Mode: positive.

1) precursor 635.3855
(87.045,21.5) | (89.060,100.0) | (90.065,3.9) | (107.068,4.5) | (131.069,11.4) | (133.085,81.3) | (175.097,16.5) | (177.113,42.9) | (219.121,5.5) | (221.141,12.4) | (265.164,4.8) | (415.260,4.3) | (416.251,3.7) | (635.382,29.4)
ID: Composition C28H59O15+; not identified further. Class: Organooxygen compounds. Retention time: 121 s.
Peaks:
- 635.382: precursor
- 265.164: C12H25O6+
- 219.121: C10H19O5+
- 177.113: C8H17O4+
- 175.097: C8H15O4+
- 133.085: C6H13O3+
- 89.060: C4H9O2+
- 87.045: C4H7O2+

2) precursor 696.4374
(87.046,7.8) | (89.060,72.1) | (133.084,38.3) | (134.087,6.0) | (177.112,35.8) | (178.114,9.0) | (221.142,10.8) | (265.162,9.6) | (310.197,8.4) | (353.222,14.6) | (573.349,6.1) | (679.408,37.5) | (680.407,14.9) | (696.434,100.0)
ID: Composition C30H66NO16+; not identified further. Class: Organooxygen compounds. Retention time: 133 s.
Peaks:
- 696.434: precursor
- 680.407: C29H62NO16+
- 679.408: C30H63O16+
- 353.222: C19H31NO5+•
- 221.142: C13H19NO2+•
- 177.112: C8H17O4+
- 89.060: C4H9O2+

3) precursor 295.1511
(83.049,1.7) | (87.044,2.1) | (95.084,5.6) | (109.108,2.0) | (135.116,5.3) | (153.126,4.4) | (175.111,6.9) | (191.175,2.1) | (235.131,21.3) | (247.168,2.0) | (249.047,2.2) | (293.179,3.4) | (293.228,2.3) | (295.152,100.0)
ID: Ion C14H24NaO5+, likely [M+Na]+ of C14H24O5; structure open. Retention time: 173 s.
Possible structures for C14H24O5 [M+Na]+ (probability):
- CC(=O)OCC(C)C1OCC(OC(C)=O)C(C)C1C: 7%
- [(2R,3S,6S)-2-acetyloxy-6-pentyloxan-3-yl] acetate, CCCCCC1CCC(OC(C)=O)C(OC(C)=O)O1: 7%
- CC(=O)OC1CC(C(C)(C)O)C(OC(C)=O)CC1C: 5%
- none of these: 81%
Peaks:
- 295.152: precursor
- 235.131: C12H20NaO3+
- 175.111: C12H15O+
- 153.126: C8H18NaO+
- 135.116: C10H15+
- 87.044: C4H7O2+
- 83.049: C5H7O+

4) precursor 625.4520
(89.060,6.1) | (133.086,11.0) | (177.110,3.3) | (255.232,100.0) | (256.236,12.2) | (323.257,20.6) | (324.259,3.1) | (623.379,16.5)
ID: Ion C32H65O11+, likely [M+H]+ of C32H64O11; structure open. Class: Fatty Acyls. Retention time: 294 s.
Possible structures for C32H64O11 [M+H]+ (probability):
- CCCCCCCCCCCCCC(=O)OCCOCCOCCOCCOCCOCCOCCOCCOCCO: 45%
- none of these: 55%
Peaks:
- 323.257: C20H35O3+
- 255.232: C16H31O2+
- 133.086: C6H13O3+
- 89.060: C4H9O2+

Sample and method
Source: Homo sapiens
Instrument: maXis
Study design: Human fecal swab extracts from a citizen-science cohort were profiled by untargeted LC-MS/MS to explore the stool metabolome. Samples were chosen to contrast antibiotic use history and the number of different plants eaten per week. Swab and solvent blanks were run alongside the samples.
Material: feces (swab extract)
Extract: 90% ethanol
Study: AMG 500 09202016
Accession: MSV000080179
